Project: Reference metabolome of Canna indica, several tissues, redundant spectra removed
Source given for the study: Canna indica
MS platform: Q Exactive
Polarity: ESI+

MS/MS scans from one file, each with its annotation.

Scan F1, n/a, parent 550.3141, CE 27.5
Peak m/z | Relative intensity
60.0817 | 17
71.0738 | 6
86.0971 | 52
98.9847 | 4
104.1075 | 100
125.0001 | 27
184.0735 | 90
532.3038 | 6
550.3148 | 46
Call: Composition C26H49NO9P+; not identified further. Likely class: Glycerophospholipids.
Peaks: m/z 550.3148 C26H49NO9P+ (precursor) | m/z 532.3038 C26H47NO8P+ (H2O lost) | m/z 184.0735 C5H15NO4P+ | m/z 125.0001 C2H6O4P+ | m/z 104.1075 C5H14NO+ | m/z 86.0971 C5H12N+ | m/z 60.0817 C3H10N+

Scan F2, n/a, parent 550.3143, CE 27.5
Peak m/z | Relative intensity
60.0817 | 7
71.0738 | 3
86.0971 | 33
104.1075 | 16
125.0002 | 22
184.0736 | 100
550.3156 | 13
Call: Composition C26H49NO9P+; not identified further. Likely class: Glycerophospholipids.
Peaks: m/z 550.3156 C26H49NO9P+ (precursor) | m/z 184.0736 C5H15NO4P+ | m/z 125.0002 C2H6O4P+ | m/z 104.1075 C5H14NO+ | m/z 86.0971 C5H12N+ | m/z 60.0817 C3H10N+

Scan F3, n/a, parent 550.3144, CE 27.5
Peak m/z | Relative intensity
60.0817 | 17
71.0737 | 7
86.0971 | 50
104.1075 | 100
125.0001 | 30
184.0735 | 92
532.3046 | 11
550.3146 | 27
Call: Composition C26H49NO9P+; not identified further. Likely class: Glycerophospholipids.
Peaks: m/z 550.3146 C26H49NO9P+ (precursor) | m/z 532.3046 C26H47NO8P+ (H2O lost) | m/z 184.0735 C5H15NO4P+ | m/z 125.0001 C2H6O4P+ | m/z 104.1075 C5H14NO+ | m/z 86.0971 C5H12N+ | m/z 60.0817 C3H10N+

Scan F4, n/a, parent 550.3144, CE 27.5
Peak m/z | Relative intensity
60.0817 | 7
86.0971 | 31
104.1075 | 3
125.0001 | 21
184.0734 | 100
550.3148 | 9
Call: Composition C26H49NO9P+; not identified further. Likely class: Glycerophospholipids.
Peaks: m/z 550.3148 C26H49NO9P+ (precursor) | m/z 184.0734 C5H15NO4P+ | m/z 125.0001 C2H6O4P+ | m/z 86.0971 C5H12N+ | m/z 60.0817 C3H10N+

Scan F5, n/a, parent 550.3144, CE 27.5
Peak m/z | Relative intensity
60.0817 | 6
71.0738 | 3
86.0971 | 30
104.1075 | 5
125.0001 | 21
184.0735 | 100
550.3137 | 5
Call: Composition C26H49NO9P+; not identified further. Likely class: Glycerophospholipids.
Peaks: m/z 550.3137 C26H49NO9P+ (precursor) | m/z 184.0735 C5H15NO4P+ | m/z 125.0001 C2H6O4P+ | m/z 104.1075 C5H14NO+ | m/z 86.0971 C5H12N+ | m/z 60.0817 C3H10N+

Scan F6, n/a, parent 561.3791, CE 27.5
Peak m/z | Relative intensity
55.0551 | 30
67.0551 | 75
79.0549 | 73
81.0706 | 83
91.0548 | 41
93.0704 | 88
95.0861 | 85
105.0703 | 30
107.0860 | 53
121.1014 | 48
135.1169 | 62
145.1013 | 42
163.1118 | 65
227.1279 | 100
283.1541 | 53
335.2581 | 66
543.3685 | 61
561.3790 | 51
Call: Composition C33H53O7+; not identified further.
Peaks: m/z 561.3790 C33H53O7+ (precursor) | m/z 543.3685 C33H51O6+ (H2O lost) | m/z 283.1541 C15H23O5+ | m/z 227.1279 C12H19O4+ | m/z 163.1118 C11H15O+ | m/z 145.1013 C11H13+ | m/z 135.1169 C10H15+ | m/z 121.1014 C9H13+ | m/z 107.0860 C8H11+ | m/z 105.0703 C8H9+ | m/z 95.0861 C7H11+ | m/z 93.0704 C7H9+ | m/z 91.0548 C7H7+ | m/z 81.0706 C6H9+ | m/z 79.0549 C6H7+ | m/z 67.0551 C5H7+ | m/z 55.0551 C4H7+

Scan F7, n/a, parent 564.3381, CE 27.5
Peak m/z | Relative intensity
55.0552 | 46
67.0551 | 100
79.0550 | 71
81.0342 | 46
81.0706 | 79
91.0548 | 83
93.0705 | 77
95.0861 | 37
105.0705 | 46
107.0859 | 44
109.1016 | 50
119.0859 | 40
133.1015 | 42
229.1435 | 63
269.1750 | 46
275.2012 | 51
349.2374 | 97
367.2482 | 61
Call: C27H50NO11+; most likely C27H46O11 as [M+NH4]+. No structure assigned.
Peaks: m/z 367.2482 C21H35O5+ | m/z 275.2012 C18H27O2+ | m/z 269.1750 C15H25O4+ | m/z 229.1435 C12H21O4+ | m/z 133.1015 C10H13+ | m/z 119.0859 C9H11+ | m/z 109.1016 C8H13+ | m/z 107.0859 C8H11+ | m/z 105.0705 C8H9+ | m/z 95.0861 C7H11+ | m/z 93.0705 C7H9+ | m/z 91.0548 C7H7+ | m/z 81.0706 C6H9+ | m/z 81.0342 C5H5O+ | m/z 79.0550 C6H7+ | m/z 67.0551 C5H7+ | m/z 55.0552 C4H7+

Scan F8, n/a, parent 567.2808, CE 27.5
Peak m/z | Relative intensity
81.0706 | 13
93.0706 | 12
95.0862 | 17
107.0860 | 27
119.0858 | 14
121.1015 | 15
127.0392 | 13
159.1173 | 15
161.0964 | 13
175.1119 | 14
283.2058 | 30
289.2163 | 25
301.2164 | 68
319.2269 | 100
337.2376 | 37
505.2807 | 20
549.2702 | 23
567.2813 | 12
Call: Composition C29H43O11+; not identified further.
Ranked candidates for C29H42O11 [M+H]+: C=C1CCC2C(C)(COC3OC(COC(=O)CC(=O)O)C(O)C(O)C3O)CCCC2(C)C1CCC1=CCOC1=O: 0.11 | none of these: 0.89
Peaks: m/z 567.2813 C29H43O11+ (precursor) | m/z 549.2702 C29H41O10+ (H2O lost) | m/z 505.2807 C28H41O8+ (CH2O3 lost) | m/z 337.2376 C20H33O4+ | m/z 319.2269 C20H31O3+ | m/z 301.2164 C20H29O2+ | m/z 289.2163 C19H29O2+ | m/z 283.2058 C20H27O+ | m/z 175.1119 C12H15O+ | m/z 161.0964 C11H13O+ | m/z 159.1173 C12H15+ | m/z 127.0392 C6H7O3+ | m/z 121.1015 C9H13+ | m/z 119.0858 C9H11+ | m/z 107.0860 C8H11+ | m/z 95.0862 C7H11+ | m/z 93.0706 C7H9+ | m/z 81.0706 C6H9+

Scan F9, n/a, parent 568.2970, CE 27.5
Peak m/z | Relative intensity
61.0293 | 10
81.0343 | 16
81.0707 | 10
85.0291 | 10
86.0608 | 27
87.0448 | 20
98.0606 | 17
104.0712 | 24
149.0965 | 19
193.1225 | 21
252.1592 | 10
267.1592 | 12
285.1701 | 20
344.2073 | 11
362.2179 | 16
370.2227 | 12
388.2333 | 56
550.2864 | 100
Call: Composition C25H46NO13+; not identified further.
Peaks: m/z 550.2864 C25H44NO12+ (H2O lost) | m/z 388.2333 C19H34NO7+ | m/z 370.2227 C19H32NO6+ | m/z 362.2179 C17H32NO7+ | m/z 344.2073 C17H30NO6+ | m/z 285.1701 C15H25O5+ | m/z 267.1592 C15H23O4+ | m/z 193.1225 C12H17O2+ | m/z 149.0965 C10H13O+ | m/z 104.0712 C4H10NO2+ | m/z 98.0606 C5H8NO+ | m/z 87.0448 C4H7O2+ | m/z 86.0608 C4H8NO+ | m/z 85.0291 C4H5O2+ | m/z 81.0707 C6H9+ | m/z 81.0343 C5H5O+ | m/z 61.0293 C2H5O2+

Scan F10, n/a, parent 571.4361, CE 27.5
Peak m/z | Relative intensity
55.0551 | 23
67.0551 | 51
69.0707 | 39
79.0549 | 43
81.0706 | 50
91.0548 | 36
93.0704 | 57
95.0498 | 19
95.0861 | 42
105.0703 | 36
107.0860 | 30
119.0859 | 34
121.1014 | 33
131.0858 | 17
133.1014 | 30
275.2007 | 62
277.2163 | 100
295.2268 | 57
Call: Best ion formula, uncertain: C36H59O5+.
Peaks: m/z 277.2163 C18H29O2+ | m/z 275.2007 C18H27O2+ | m/z 133.1014 C10H13+ | m/z 131.0858 C10H11+ | m/z 121.1014 C9H13+ | m/z 119.0859 C9H11+ | m/z 107.0860 C8H11+ | m/z 105.0703 C8H9+ | m/z 95.0861 C7H11+ | m/z 95.0498 C6H7O+ | m/z 93.0704 C7H9+ | m/z 91.0548 C7H7+ | m/z 81.0706 C6H9+ | m/z 79.0549 C6H7+ | m/z 69.0707 C5H9+ | m/z 67.0551 C5H7+ | m/z 55.0551 C4H7+

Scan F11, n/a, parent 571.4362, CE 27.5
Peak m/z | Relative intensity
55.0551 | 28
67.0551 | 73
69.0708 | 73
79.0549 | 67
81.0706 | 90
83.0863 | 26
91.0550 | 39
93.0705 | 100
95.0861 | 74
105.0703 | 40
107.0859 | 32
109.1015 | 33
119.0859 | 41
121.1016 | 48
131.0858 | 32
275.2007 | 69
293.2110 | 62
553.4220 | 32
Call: Composition C36H59O5+; not identified further.
Peaks: m/z 275.2007 C18H27O2+ | m/z 131.0858 C10H11+ | m/z 121.1016 C9H13+ | m/z 119.0859 C9H11+ | m/z 109.1015 C8H13+ | m/z 107.0859 C8H11+ | m/z 105.0703 C8H9+ | m/z 95.0861 C7H11+ | m/z 93.0705 C7H9+ | m/z 91.0550 C7H7+ | m/z 83.0863 C6H11+ | m/z 81.0706 C6H9+ | m/z 79.0549 C6H7+ | m/z 69.0708 C5H9+ | m/z 67.0551 C5H7+ | m/z 55.0551 C4H7+

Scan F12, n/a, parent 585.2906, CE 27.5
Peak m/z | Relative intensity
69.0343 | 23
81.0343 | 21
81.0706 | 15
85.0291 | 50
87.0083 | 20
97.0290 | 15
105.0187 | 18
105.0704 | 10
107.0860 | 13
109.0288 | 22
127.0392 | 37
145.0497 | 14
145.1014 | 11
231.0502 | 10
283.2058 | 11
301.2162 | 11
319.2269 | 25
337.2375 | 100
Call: C29H45O12+; most likely C29H44O12 as [M+H]+. No structure assigned. Likely class: Prenol lipids.
Peaks: m/z 337.2375 C20H33O4+ | m/z 319.2269 C20H31O3+ | m/z 283.2058 C20H27O+ | m/z 231.0502 C9H11O7+ | m/z 145.1014 C11H13+ | m/z 145.0497 C6H9O4+ | m/z 127.0392 C6H7O3+ | m/z 109.0288 C6H5O2+ | m/z 107.0860 C8H11+ | m/z 105.0704 C8H9+ | m/z 105.0187 C3H5O4+ | m/z 97.0290 C5H5O2+ | m/z 87.0083 C3H3O3+ | m/z 85.0291 C4H5O2+ | m/z 81.0706 C6H9+ | m/z 81.0343 C5H5O+ | m/z 69.0343 C4H5O+

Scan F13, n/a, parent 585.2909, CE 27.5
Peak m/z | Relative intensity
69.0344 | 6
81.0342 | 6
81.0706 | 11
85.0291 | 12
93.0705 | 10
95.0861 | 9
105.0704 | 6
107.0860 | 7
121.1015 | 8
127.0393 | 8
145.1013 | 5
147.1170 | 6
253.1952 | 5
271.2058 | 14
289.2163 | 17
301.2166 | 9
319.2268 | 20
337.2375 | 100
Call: C29H45O12+; most likely C29H44O12 as [M+H]+. No structure assigned. Likely class: Prenol lipids.
Peaks: m/z 337.2375 C20H33O4+ | m/z 301.2166 C20H29O2+ | m/z 289.2163 C19H29O2+ | m/z 271.2058 C19H27O+ | m/z 253.1952 C19H25+ | m/z 147.1170 C11H15+ | m/z 145.1013 C11H13+ | m/z 127.0393 C6H7O3+ | m/z 121.1015 C9H13+ | m/z 107.0860 C8H11+ | m/z 105.0704 C8H9+ | m/z 95.0861 C7H11+ | m/z 93.0705 C7H9+ | m/z 85.0291 C4H5O2+ | m/z 81.0706 C6H9+ | m/z 81.0342 C5H5O+ | m/z 69.0344 C4H5O+

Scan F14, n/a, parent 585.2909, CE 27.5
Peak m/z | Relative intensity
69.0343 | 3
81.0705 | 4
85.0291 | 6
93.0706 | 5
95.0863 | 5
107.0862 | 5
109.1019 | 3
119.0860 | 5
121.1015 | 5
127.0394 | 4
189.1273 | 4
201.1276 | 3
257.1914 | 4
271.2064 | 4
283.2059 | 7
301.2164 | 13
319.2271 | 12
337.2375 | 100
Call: C29H45O12+; most likely C29H44O12 as [M+H]+. No structure assigned. Likely class: Prenol lipids.
Peaks: m/z 337.2375 C20H33O4+ | m/z 319.2271 C20H31O3+ | m/z 301.2164 C20H29O2+ | m/z 283.2059 C20H27O+ | m/z 271.2064 C19H27O+ | m/z 127.0394 C6H7O3+ | m/z 121.1015 C9H13+ | m/z 119.0860 C9H11+ | m/z 107.0862 C8H11+ | m/z 95.0863 C7H11+ | m/z 93.0706 C7H9+ | m/z 85.0291 C4H5O2+ | m/z 81.0705 C6H9+

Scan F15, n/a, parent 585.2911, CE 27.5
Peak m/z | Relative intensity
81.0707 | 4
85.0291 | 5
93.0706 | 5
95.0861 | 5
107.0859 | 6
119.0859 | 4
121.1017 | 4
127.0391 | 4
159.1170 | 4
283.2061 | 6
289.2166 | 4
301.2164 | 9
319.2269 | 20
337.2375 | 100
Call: C29H45O12+; most likely C29H44O12 as [M+H]+. No structure assigned. Likely class: Prenol lipids.
Peaks: m/z 337.2375 C20H33O4+ | m/z 319.2269 C20H31O3+ | m/z 301.2164 C20H29O2+ | m/z 283.2061 C20H27O+ | m/z 121.1017 C9H13+ | m/z 119.0859 C9H11+ | m/z 107.0859 C8H11+ | m/z 95.0861 C7H11+ | m/z 93.0706 C7H9+ | m/z 85.0291 C4H5O2+ | m/z 81.0707 C6H9+

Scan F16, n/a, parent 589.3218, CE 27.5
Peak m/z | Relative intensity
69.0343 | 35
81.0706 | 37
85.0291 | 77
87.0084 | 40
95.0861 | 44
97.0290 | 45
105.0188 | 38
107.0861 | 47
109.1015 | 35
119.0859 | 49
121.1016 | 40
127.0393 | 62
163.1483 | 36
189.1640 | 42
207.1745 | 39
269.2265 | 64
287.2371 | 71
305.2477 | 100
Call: Composition C29H49O12+; not identified further. Likely class: Prenol lipids.
Peaks: m/z 305.2477 C20H33O2+ | m/z 287.2371 C20H31O+ | m/z 269.2265 C20H29+ | m/z 207.1745 C14H23O+ | m/z 189.1640 C14H21+ | m/z 163.1483 C12H19+ | m/z 127.0393 C6H7O3+ | m/z 121.1016 C9H13+ | m/z 119.0859 C9H11+ | m/z 109.1015 C8H13+ | m/z 107.0861 C8H11+ | m/z 105.0188 C3H5O4+ | m/z 97.0290 C5H5O2+ | m/z 95.0861 C7H11+ | m/z 87.0084 C3H3O3+ | m/z 85.0291 C4H5O2+ | m/z 81.0706 C6H9+ | m/z 69.0343 C4H5O+

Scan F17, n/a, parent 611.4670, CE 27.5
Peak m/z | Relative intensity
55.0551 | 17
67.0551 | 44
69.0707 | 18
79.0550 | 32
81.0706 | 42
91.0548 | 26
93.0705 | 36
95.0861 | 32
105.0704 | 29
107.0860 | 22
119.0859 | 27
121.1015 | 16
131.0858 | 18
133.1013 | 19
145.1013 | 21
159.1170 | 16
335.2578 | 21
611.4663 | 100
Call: Composition C39H63O5+; not identified further.
Peaks: m/z 611.4663 C39H63O5+ (precursor) | m/z 159.1170 C12H15+ | m/z 145.1013 C11H13+ | m/z 133.1013 C10H13+ | m/z 131.0858 C10H11+ | m/z 121.1015 C9H13+ | m/z 119.0859 C9H11+ | m/z 107.0860 C8H11+ | m/z 105.0704 C8H9+ | m/z 95.0861 C7H11+ | m/z 93.0705 C7H9+ | m/z 91.0548 C7H7+ | m/z 81.0706 C6H9+ | m/z 79.0550 C6H7+ | m/z 69.0707 C5H9+ | m/z 67.0551 C5H7+ | m/z 55.0551 C4H7+

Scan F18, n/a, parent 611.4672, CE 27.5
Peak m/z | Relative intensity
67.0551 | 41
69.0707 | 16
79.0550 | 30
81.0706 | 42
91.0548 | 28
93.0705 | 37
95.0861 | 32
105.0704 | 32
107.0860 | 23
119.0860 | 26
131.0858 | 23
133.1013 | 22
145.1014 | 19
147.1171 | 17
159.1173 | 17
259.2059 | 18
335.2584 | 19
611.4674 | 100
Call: Composition C39H63O5+; not identified further.
Peaks: m/z 611.4674 C39H63O5+ (precursor) | m/z 335.2584 C21H35O3+ | m/z 259.2059 C18H27O+ | m/z 159.1173 C12H15+ | m/z 147.1171 C11H15+ | m/z 145.1014 C11H13+ | m/z 133.1013 C10H13+ | m/z 131.0858 C10H11+ | m/z 119.0860 C9H11+ | m/z 107.0860 C8H11+ | m/z 105.0704 C8H9+ | m/z 95.0861 C7H11+ | m/z 93.0705 C7H9+ | m/z 91.0548 C7H7+ | m/z 81.0706 C6H9+ | m/z 79.0550 C6H7+ | m/z 69.0707 C5H9+ | m/z 67.0551 C5H7+

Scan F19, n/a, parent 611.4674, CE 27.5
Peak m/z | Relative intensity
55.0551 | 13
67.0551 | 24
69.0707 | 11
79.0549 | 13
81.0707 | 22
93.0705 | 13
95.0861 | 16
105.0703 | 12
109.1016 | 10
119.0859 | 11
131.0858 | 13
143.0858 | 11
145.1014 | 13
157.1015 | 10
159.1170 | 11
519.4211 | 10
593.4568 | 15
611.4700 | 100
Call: Composition C39H63O5+; not identified further.
Peaks: m/z 611.4700 C39H63O5+ (precursor) | m/z 593.4568 C39H61O4+ (H2O lost) | m/z 519.4211 C36H55O2+ (C3H8O3 lost) | m/z 159.1170 C12H15+ | m/z 157.1015 C12H13+ | m/z 145.1014 C11H13+ | m/z 143.0858 C11H11+ | m/z 131.0858 C10H11+ | m/z 119.0859 C9H11+ | m/z 109.1016 C8H13+ | m/z 105.0703 C8H9+ | m/z 95.0861 C7H11+ | m/z 93.0705 C7H9+ | m/z 81.0707 C6H9+ | m/z 79.0549 C6H7+ | m/z 69.0707 C5H9+ | m/z 67.0551 C5H7+ | m/z 55.0551 C4H7+

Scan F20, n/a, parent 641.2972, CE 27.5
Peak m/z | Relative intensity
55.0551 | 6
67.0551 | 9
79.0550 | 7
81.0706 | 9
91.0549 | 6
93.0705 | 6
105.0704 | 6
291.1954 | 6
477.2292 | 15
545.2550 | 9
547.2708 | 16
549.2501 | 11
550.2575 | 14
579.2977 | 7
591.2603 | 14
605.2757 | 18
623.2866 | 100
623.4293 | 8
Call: C36H41N4O7+; most likely C36H40N4O7 as [M+H]+. No structure assigned. Likely class: Tetrapyrroles and derivatives.
Peaks: m/z 623.2866 C36H39N4O6+ (H2O lost) | m/z 579.2977 C35H39N4O4+ (CH2O3 lost) | m/z 550.2575 C30H36N3O7+ (C6H5N lost) | m/z 549.2501 C33H33N4O4+ (C3H8O3 lost) | m/z 105.0704 C8H9+ | m/z 93.0705 C7H9+ | m/z 91.0549 C7H7+ | m/z 81.0706 C6H9+ | m/z 79.0550 C6H7+ | m/z 67.0551 C5H7+ | m/z 55.0551 C4H7+

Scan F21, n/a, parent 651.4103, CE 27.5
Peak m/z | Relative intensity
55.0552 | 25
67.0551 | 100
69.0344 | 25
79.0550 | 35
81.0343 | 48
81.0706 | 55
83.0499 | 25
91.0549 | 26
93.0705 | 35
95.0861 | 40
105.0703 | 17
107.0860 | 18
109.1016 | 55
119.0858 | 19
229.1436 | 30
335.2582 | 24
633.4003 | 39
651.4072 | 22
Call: Composition C36H59O10+; not identified further.
Peaks: m/z 651.4072 C36H59O10+ (precursor) | m/z 633.4003 C36H57O9+ (H2O lost) | m/z 335.2582 C21H35O3+ | m/z 229.1436 C12H21O4+ | m/z 119.0858 C9H11+ | m/z 109.1016 C8H13+ | m/z 107.0860 C8H11+ | m/z 105.0703 C8H9+ | m/z 95.0861 C7H11+ | m/z 93.0705 C7H9+ | m/z 91.0549 C7H7+ | m/z 83.0499 C5H7O+ | m/z 81.0706 C6H9+ | m/z 81.0343 C5H5O+ | m/z 79.0550 C6H7+ | m/z 69.0344 C4H5O+ | m/z 67.0551 C5H7+ | m/z 55.0552 C4H7+

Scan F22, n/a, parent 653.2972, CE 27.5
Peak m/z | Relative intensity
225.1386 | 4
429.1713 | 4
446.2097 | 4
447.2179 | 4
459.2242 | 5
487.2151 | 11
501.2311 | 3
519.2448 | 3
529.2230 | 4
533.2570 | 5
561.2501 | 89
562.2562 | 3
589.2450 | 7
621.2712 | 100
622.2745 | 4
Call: C37H41N4O7+; most likely C37H40N4O7 as [M+H]+. No structure assigned. Likely class: Tetrapyrroles and derivatives.
Ranked candidates for C37H40N4O7 [M+H]+: C=Cc1c2[nH]c(c1C)C=C1N=C(C(=C(O)C(=O)OC)C3=NC(=CC4=NC(=C2)C(C)=C4CC)C(C)=C3C(=O)OC)C(CCC(=O)OC)C1C: 0.14 | C=Cc1c(C)c2cc3nc(c4c5nc(cc6[nH]c(cc1[nH]2)c(C)c6CC)C(C)=C5C(=O)OC4(OC)C(=O)OC)C(CCC(=O)OC)C3C: 0.08 | none of these: 0.78
Peaks: m/z 621.2712 C36H37N4O6+ (CH4O lost) | m/z 589.2450 C35H33N4O5+ (C2H8O2 lost) | m/z 561.2501 C34H33N4O4+ (C3H8O3 lost) | m/z 487.2151 C31H27N4O2+ | m/z 459.2242 C23H31N4O6+ | m/z 225.1386 C15H17N2+

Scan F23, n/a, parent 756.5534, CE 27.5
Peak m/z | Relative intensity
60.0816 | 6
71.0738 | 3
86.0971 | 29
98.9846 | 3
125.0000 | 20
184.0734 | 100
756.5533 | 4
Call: [M+H]+ of PC 34:3, C42H78NO8P (rule-based lipid annotation).
Peaks: m/z 756.5533 C42H79NO8P+ (precursor) | m/z 184.0734 C5H15NO4P+ | m/z 125.0000 C2H6O4P+ | m/z 86.0971 C5H12N+ | m/z 60.0816 C3H10N+
